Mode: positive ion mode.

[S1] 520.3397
msms = {98.9828: 2, 104.1073: (18, "C5H14NO+"), 121.0378: 7, 125.0006: (7, "C2H6O4P+"), 139.0488: 11, 163.0148: (3, "C5H8O4P+"), 184.0738: (55, "C5H15NO4P+"), 185.0754: 4, 258.1102: (4, "C8H21NO6P+"), 337.2733: (3, "C21H37O3+ (C5H14NO4P lost)"), 502.3313: (5, "C26H49NO6P+ (H2O lost)"), 517.3235: 12, 518.3266: 9, 520.3394: (100, "precursor")}
Assignment: Level 3: LPC 18:2 | C26H50NO7P | [M+H]+. Retention 6.5 min.

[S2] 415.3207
msms = {105.0700: 3, 107.0854: (4, "C8H11+"), 119.0844: (7, "C9H11+"), 121.0997: 4, 123.1152: 4, 131.0840: 5, 133.1007: (10, "C10H13+"), 135.1165: 3, 143.0844: (4, "C11H11+"), 145.1003: (11, "C11H13+"), 147.1167: (8, "C11H15+"), 157.1009: (5, "C12H13+"), 159.1158: (15, "C12H15+"), 161.1324: (5, "C12H17+"), 171.1167: (7, "C13H15+"), 173.1329: (7, "C13H17+"), 185.1317: (5, "C14H17+"), 199.1467: (6, "C15H19+"), 213.1621: (10, "C16H21+"), 215.1782: 3, 227.1768: 7, 239.1799: (7, "C18H23+ (C9H20O3 lost)"), 241.1946: (5, "C18H25+ (C9H18O3 lost)"), 253.1926: 4, 254.2020: 7, 255.2083: 6, 256.2143: 3, 287.1996: 4, 288.2055: 3, 379.2991: 3, 395.2916: 6, 397.3096: (100, "C27H41O2+ (H2O lost)"), 398.3127: 26, 399.3170: 4, 413.2643: 4, 415.3202: (38, "precursor")}
Assignment: Ion formula C27H43O3+; adduct and structure open. Likely class: Steroids and steroid derivatives. Confidence 1.00. Retention 6.2 min.

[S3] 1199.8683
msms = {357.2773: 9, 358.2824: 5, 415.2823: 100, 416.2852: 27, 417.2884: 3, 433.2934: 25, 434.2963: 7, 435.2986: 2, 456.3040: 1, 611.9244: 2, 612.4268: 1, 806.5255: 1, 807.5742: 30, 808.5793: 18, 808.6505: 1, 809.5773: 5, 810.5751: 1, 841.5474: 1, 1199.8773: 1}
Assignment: Not annotated. Retention 5.9 min.

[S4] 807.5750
msms = {175.1496: 3, 187.1455: 2, 193.1234: 2, 195.1366: 2, 215.1757: 2, 247.1760: 2, 275.1963: (5, "C16H28NaO2+"), 339.2636: 3, 356.2645: 2, 357.2779: 41, 358.2805: 19, 359.2846: 7, 367.2509: 2, 375.2819: 4, 376.2875: 2, 383.3291: 3, 387.2903: 3, 399.3262: 2, 413.2364: 2, 415.2816: 100, 416.2839: 35, 417.2839: 7, 431.2447: (6, "C25H35O6+"), 432.2597: 3, 433.2929: 23, 434.2955: 11, 445.2910: 4, 449.2542: (17, "C25H37O7+"), 450.2622: 3, 451.2694: 2, 467.2703: 2, 469.2736: 2, 787.5170: 2, 788.5292: 2, 805.5287: 3, 807.5762: (7, "precursor")}
Assignment: Ion formula C48H80NaO8+; adduct and structure open. Confidence 1.00. Retention 5.9 min.

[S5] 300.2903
msms = {112.0747: (4, "C6H10NO+ (C12H28O lost)"), 123.1198: 7, 133.1007: (7, "C10H13+ (C8H25NO2 lost)"), 135.1176: (10, "C10H15+ (C8H23NO2 lost)"), 149.1308: 7, 257.2570: 4, 264.2645: 6, 265.2566: 5, 282.2784: (100, "C18H36NO+ (H2O lost)"), 283.2821: 15, 300.2908: (48, "precursor")}
Assignment: Likely formula C18H37NO2 ([M+H]+, ion C18H38NO2+). Confidence 0.95. Retention 5.9 min.

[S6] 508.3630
msms = {105.0688: (4, "C8H9+"), 117.0691: 4, 123.1172: (4, "C9H15+"), 145.1006: (18, "C11H13+"), 147.1154: 10, 157.1006: (6, "C12H13+"), 159.1162: (10, "C12H15+"), 161.1352: 5, 171.1147: 9, 172.1004: 5, 173.1317: (11, "C13H17+"), 185.1324: (8, "C14H17+"), 199.1492: (7, "C15H19+"), 200.1274: 4, 211.1467: 4, 213.1635: (10, "C16H21+"), 214.1708: 4, 225.1631: 4, 227.1799: 12, 239.1774: 5, 241.1933: (14, "C18H25+"), 253.1939: (14, "C19H25+"), 255.2079: 5, 281.2267: 5, 355.2612: 7, 379.3001: (19, "C27H39O+ (C2H11NO5 lost)"), 380.3045: 6, 454.3316: (100, "C29H44NO3+ (3 H2O lost)"), 455.3335: 38, 456.3344: 12, 472.3423: (66, "C29H46NO4+ (2 H2O lost)"), 473.3461: 27, 474.3496: 5, 490.3509: 9, 491.3575: 5, 508.3626: (4, "precursor")}
Assignment: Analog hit: trihydroxycholestanoic acid | CC(CCCC(C)C1CCC2C3C(O)CC4CC(O)CCC4(C)C3CC(O)C12C)C(=O)O | [M+H]+ | delta +57.0215 | +C2H3NO. Formula C29H49NO6, [M+H]+. Treat the relationship as a lead only. Retention 5.5 min.

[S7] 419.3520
msms = {107.0853: (8, "C8H11+"), 109.1007: (11, "C8H13+"), 121.0998: 13, 123.1168: (8, "C9H15+"), 125.0976: 9, 133.0982: 12, 134.1067: 6, 135.1161: (8, "C10H15+"), 145.0992: 13, 147.1177: (10, "C11H15+"), 149.1319: (12, "C11H17+"), 157.0996: 9, 159.1173: (7, "C12H15+"), 161.1326: (7, "C12H17+"), 163.1466: 9, 175.1482: (14, "C13H19+"), 177.1637: (7, "C13H21+"), 187.1480: (6, "C14H19+"), 189.1655: 12, 201.1614: 9, 203.1793: (10, "C15H23+"), 215.1785: (19, "C16H23+"), 219.1739: (7, "C15H23O+"), 241.1938: 7, 243.2107: (7, "C18H27+ (C9H20O3 lost)"), 255.2102: 18, 257.2263: (7, "C19H29+ (C8H18O3 lost)"), 283.2395: 16, 301.2553: 8, 302.2545: 6, 325.2902: (8, "C24H37+ (C3H10O3 lost)"), 365.3195: (15, "C27H41+ (3 H2O lost)"), 383.3306: (100, "C27H43O+ (2 H2O lost)"), 384.3334: 30, 401.3410: (78, "C27H45O2+ (H2O lost)"), 402.3448: 12}
Assignment: Ion formula C27H47O3+; adduct and structure open. Likely class: Steroids and steroid derivatives. Confidence 1.00. Retention 5.8 min.

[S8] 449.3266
msms = {105.0700: (9, "C8H9+"), 107.0859: (12, "C8H11+"), 119.0863: (13, "C9H11+"), 121.1013: (7, "C9H13+"), 123.1130: 8, 131.0829: 10, 145.1005: (11, "C11H13+"), 147.1161: (14, "C11H15+"), 149.1316: (12, "C11H17+"), 159.1145: 11, 161.1298: 11, 163.1119: (7, "C11H15O+"), 175.1516: 10, 187.1483: (7, "C14H19+"), 189.1610: 7, 197.1305: 7, 201.1645: (10, "C15H21+"), 213.1651: 6, 215.1760: 10, 229.1535: 8, 229.1919: 9, 243.2109: (8, "C18H27+"), 254.2028: 7, 295.2418: 7, 297.2673: 8, 318.3001: 7, 321.2557: (28, "C24H33+ (C3H12O5 lost)"), 322.2605: 12, 339.2680: (73, "C24H35O+ (C3H10O4 lost)"), 340.2710: 21, 341.2757: 6, 395.2988: 6, 413.3075: 13, 431.3146: (100, "C27H43O4+ (H2O lost)"), 432.3164: 23, 433.3221: 12}
Assignment: Ion formula C27H45O5+; adduct and structure open. Confidence 0.99. Retention 5.5 min.

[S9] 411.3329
msms = {112.0857: (3, "C5H10N3+"), 114.1037: 4, 115.0872: (3, "C5H11N2O+"), 116.0707: (8, "C5H10NO2+"), 121.1016: (3, "C9H13+"), 130.0970: (5, "C5H12N3O+"), 158.0929: (14, "C6H12N3O2+"), 159.0992: 3, 160.0968: 3, 173.1333: (2, "C13H17+"), 175.1206: 11, 250.2543: (4, "C17H32N+ (C5H11N3O3 lost)"), 301.2116: 3, 305.3019: 2, 351.3021: (3, "C21H39N2O2+ (CH4N2O lost)"), 352.2844: (8, "C21H38NO3+ (CH5N3 lost)"), 393.3459: 4, 394.3047: (3, "C22H40N3O3+ (NH3 lost)"), 395.2922: 4, 409.3431: 2, 411.3332: (100, "precursor")}
Assignment: Likely formula C22H42N4O3 ([M+H]+, ion C22H43N4O3+). Likely class: Carboxylic acids and derivatives. Confidence 0.94. Retention 5.8 min.

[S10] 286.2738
msms = {135.1171: (5, "C10H15+ (C7H21NO2 lost)"), 149.1335: 4, 197.1857: 7, 198.1880: 4, 227.2034: 12, 238.2498: 17, 239.2517: 5, 250.2508: (11, "C17H32N+ (2 H2O lost)"), 268.2642: (100, "C17H34NO+ (H2O lost)"), 269.2661: 31}
Assignment: Tentative composition C17H36NO2+. Another ion of the same compound would help confirm this. Confidence 0.81. Retention 5.7 min.

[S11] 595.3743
msms = {130.0648: (17, "C9H8N+"), 133.1009: 6, 135.1160: (6, "C10H15+"), 144.0825: 9, 146.0596: (16, "C9H8NO+"), 157.1054: 6, 159.0907: (22, "C10H11N2+"), 159.1207: 7, 188.0699: (100, "C11H10NO2+"), 189.0725: 15, 199.1488: (7, "C15H19+"), 201.1643: (9, "C15H21+"), 205.0974: (49, "C11H13N2O2+"), 206.0980: 8, 209.1300: 16, 211.1475: (7, "C16H19+"), 213.1640: (9, "C16H21+"), 225.1614: 8, 227.1405: 6, 229.1586: (13, "C16H21O+"), 295.2376: (9, "C17H31N2O2+"), 297.2147: 6, 303.1701: 10, 319.2405: (17, "C24H31+"), 320.2414: 5, 337.2513: (33, "C24H33O+"), 338.2578: 14, 353.2262: 10, 541.3403: (81, "C35H45N2O3+ (3 H2O lost)"), 542.3461: 31, 543.3407: 10, 559.3521: (51, "C35H47N2O4+ (2 H2O lost)"), 560.3518: 18, 577.3643: 30, 578.3643: 13, 595.3719: (15, "precursor")}
Assignment: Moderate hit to Trp-CA, CC(CCC(=O)NC(Cc1c[nH]c2ccccc12)C(=O)O)C1CCC2C3C(O)CC4CC(O)CCC4(C)C3CC(O)C12C; C35H50N2O6 as [M+H]+. The formula is firmer than the structure. Retention 5.4 min.

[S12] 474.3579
msms = {91.0520: 6, 103.0536: (7, "C8H7+"), 107.0832: 6, 112.0891: 8, 121.0645: (56, "C8H9O+"), 135.1173: (10, "C10H15+"), 180.1016: (12, "C10H14NO2+"), 188.0704: (6, "C11H10NO2+"), 278.2477: (13, "C18H32NO+ (C11H16O3 lost)"), 304.2679: 10, 336.2928: 13, 356.2942: (9, "C24H38NO+ (C5H10O3 lost)"), 396.3263: (12, "C27H42NO+ (C2H6O3 lost)"), 455.3082: 7, 456.3457: (52, "C29H46NO3+ (H2O lost)"), 457.3494: 24, 472.3100: 7, 472.3503: 17, 474.3590: (100, "precursor")}
Assignment: Ion formula C29H48NO4+; adduct and structure open. Confidence 0.99. Retention 5.6 min.

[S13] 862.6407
msms = {159.1146: 2, 213.1656: 2, 227.1422: 2, 227.1774: 2, 259.1714: 3, 261.1866: 1, 273.1846: 2, 319.2403: 3, 337.2513: (9, "C24H33O+"), 338.2558: 3, 356.2707: 2, 369.2792: (100, "C25H37O2+"), 370.2816: 24, 371.2862: 4, 387.2889: (53, "C25H39O3+"), 388.2920: 20, 389.2958: 2, 405.2998: (7, "C25H41O4+"), 406.3031: 2, 419.3599: 2, 423.3094: (5, "C25H43O5+"), 424.3101: 2, 437.2864: 3, 440.3368: (52, "C25H46NO5+"), 441.3394: 16, 442.3444: 4, 445.2919: (7, "C27H41O5+"), 471.3051: 2, 827.6023: 2, 828.5986: 2, 845.6153: (18, "C50H85O10+ (NH3 lost)"), 845.7029: 2, 846.6191: (11, "C50H86O10+•"), 847.6236: 3, 848.6175: 2, 862.6368: (3, "precursor")}
Assignment: Ion formula C50H88NO10+; adduct and structure open. Another ion of the same compound would help confirm this. Confidence 0.90. Retention 5.9 min.

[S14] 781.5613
msms = {159.1171: 1, 161.1306: 2, 173.1326: 2, 175.1454: 1, 187.1481: 2, 191.1421: 2, 199.1494: 2, 205.1214: 1, 209.1315: 1, 213.1640: 2, 215.1785: 1, 227.1439: 1, 227.1781: 1, 241.1589: 1, 241.1935: 1, 245.1879: 1, 247.1685: 2, 259.1677: 2, 261.1866: 1, 273.1811: 1, 309.2553: 1, 319.2408: (5, "C24H31+"), 337.2523: (24, "C24H33O+"), 338.2548: 6, 355.2635: (66, "C24H35O2+"), 356.2665: 16, 357.2753: 3, 373.2733: (36, "C24H37O3+"), 374.2767: 12, 375.2804: 2, 391.2461: (4, "C23H35O5+"), 391.2848: (100, "C24H39O4+"), 392.2879: 22, 393.2620: (4, "C23H37O5+"), 394.2681: 1, 781.5580: (7, "precursor")}
Assignment: Ion formula C48H77O8+; adduct and structure open. Confidence 1.00. Retention 5.5 min.

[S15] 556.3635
msms = {120.0806: (18, "C8H10N+"), 136.0755: 7, 157.0987: 5, 159.1154: 5, 165.0540: 5, 166.0855: (49, "C9H12NO2+"), 167.0909: 5, 171.1174: (6, "C13H15+"), 173.1326: 6, 182.0817: 5, 185.1310: (7, "C14H17+"), 199.1488: (8, "C15H19+"), 209.1339: 10, 211.1457: 10, 213.1637: (12, "C16H21+"), 225.1662: 5, 227.1430: (9, "C16H19O+"), 227.1783: (7, "C17H23+"), 229.1551: 6, 243.1742: (4, "C17H23O+"), 248.1279: (7, "C14H18NO3+"), 277.1976: 4, 295.2066: (4, "C21H27O+"), 295.2404: (4, "C22H31+"), 319.2410: (24, "C24H31+"), 320.2462: 6, 337.2526: (42, "C24H33O+"), 338.2548: 5, 502.3320: (100, "C33H44NO3+ (3 H2O lost)"), 503.3339: 33, 504.3394: 7, 520.3435: (43, "C33H46NO4+ (2 H2O lost)"), 521.3457: 16, 538.3520: 26, 539.3547: 8, 556.3630: (11, "precursor")}
Assignment: [M+H]+ of C33H49NO6. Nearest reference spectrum Phe-CA, CC(CCC(=O)NC(Cc1ccccc1)C(=O)O)C1CCC2C3C(O)CC4CC(O)CCC4(C)C3CC(O)C12C; the fit is partial, so an isomer is as likely. Retention 5.5 min.

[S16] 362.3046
msms = {103.0538: (5, "C8H7+"), 115.0537: (4, "C9H7+"), 117.0688: (7, "C9H9+"), 123.0418: 13, 131.0486: (22, "C9H7O+"), 131.0846: (7, "C10H11+"), 137.0601: (7, "C8H9O2+"), 145.0637: (19, "C10H9O+"), 146.0689: 8, 149.0604: (34, "C9H9O2+"), 150.0670: (7, "C9H10O2+•"), 151.0746: (28, "C9H11O2+"), 159.0809: (13, "C11H11O+"), 163.0732: 25, 177.0890: 11, 345.2744: 5, 360.2485: 9, 362.3051: (100, "precursor")}
Assignment: Ion formula C23H40NO2+; adduct and structure open. Likely class: Carboxylic acids and derivatives. Confidence 0.99. Retention 6.2 min.

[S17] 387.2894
msms = {95.0880: 3, 105.0725: 5, 115.0738: 6, 119.0835: 4, 133.1006: (6, "C10H13+"), 135.1170: 4, 145.1014: (6, "C11H13+"), 147.1145: 4, 149.1355: 4, 157.1001: (8, "C12H13+"), 159.1179: 9, 161.1326: (6, "C12H17+"), 171.1161: (9, "C13H15+"), 185.1321: (6, "C14H17+"), 197.1317: (4, "C15H17+ (C10H22O3 lost)"), 199.1481: (7, "C15H19+ (C10H20O3 lost)"), 209.1304: 4, 211.1481: 3, 213.1656: 5, 227.1405: 9, 227.1780: (9, "C17H23+ (C8H16O3 lost)"), 229.1583: (5, "C16H21O+ (C9H18O2 lost)"), 237.1636: 4, 239.1789: (8, "C18H23+ (C7H16O3 lost)"), 240.1850: 4, 241.1972: 4, 254.2029: 6, 259.1703: (5, "C17H23O2+ (C8H16O lost)"), 319.2426: (7, "C24H31+ (CH8O3 lost)"), 320.2460: 4, 337.2519: (13, "C24H33O+ (CH6O2 lost)"), 338.2512: 4, 369.2789: (100, "C25H37O2+ (H2O lost)"), 370.2812: 28, 371.2844: 4, 387.2898: (29, "precursor")}
Assignment: Ion formula C25H39O3+; adduct and structure open. Likely class: Steroids and steroid derivatives. Confidence 1.00. Retention 5.9 min.

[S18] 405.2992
msms = {95.0856: (12, "C7H11+"), 105.0693: (9, "C8H9+"), 107.0832: 8, 109.1003: (8, "C8H13+"), 119.0871: 9, 121.1013: (12, "C9H13+"), 131.0840: 9, 133.1018: (20, "C10H13+"), 135.1204: 12, 145.0985: 8, 149.1346: 8, 157.1012: (14, "C12H13+"), 159.1140: 19, 175.1505: 10, 177.1660: 7, 185.1328: (13, "C14H17+"), 199.1474: (9, "C15H19+"), 213.1622: (10, "C16H21+ (C9H20O4 lost)"), 227.1448: 7, 241.1920: 8, 242.1953: 7, 337.2515: (9, "C24H33O+ (CH8O3 lost)"), 342.3030: 8, 357.2754: 11, 358.2833: 9, 369.2790: (100, "C25H37O2+ (2 H2O lost)"), 370.2831: 19, 371.2783: 9, 371.3197: 7, 385.3371: 10, 386.3214: 7, 387.2900: (26, "C25H39O3+ (H2O lost)"), 387.3338: 45, 388.2946: 7, 388.3407: 8, 403.3463: 8}
Assignment: Ion formula C25H41O4+; adduct and structure open. Likely class: Steroids and steroid derivatives. Confidence 0.98. Retention 6.0 min.
Candidates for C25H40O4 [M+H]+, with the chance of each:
7b-Hydroxy-3-oxo-5b-cholan-24-oate, COC(=O)CCC(C)C1CCC2C3C(O)CC4CC(=O)CCC4(C)C3CCC12C (0.16)
COC(=O)CCC(C)C1CCC2C3C(O)CC4CC=CCC4(C)C3CC(O)C12C (0.03)
something else (0.81)

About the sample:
Species: Homo sapiens
Acquired on: maXis
Study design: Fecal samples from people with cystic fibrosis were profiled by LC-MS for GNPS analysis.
Clinical group: cystic fibrosis
Material: feces
Study: CF Fecal study
Keywords: cystic fibrosis, fecal
Accession: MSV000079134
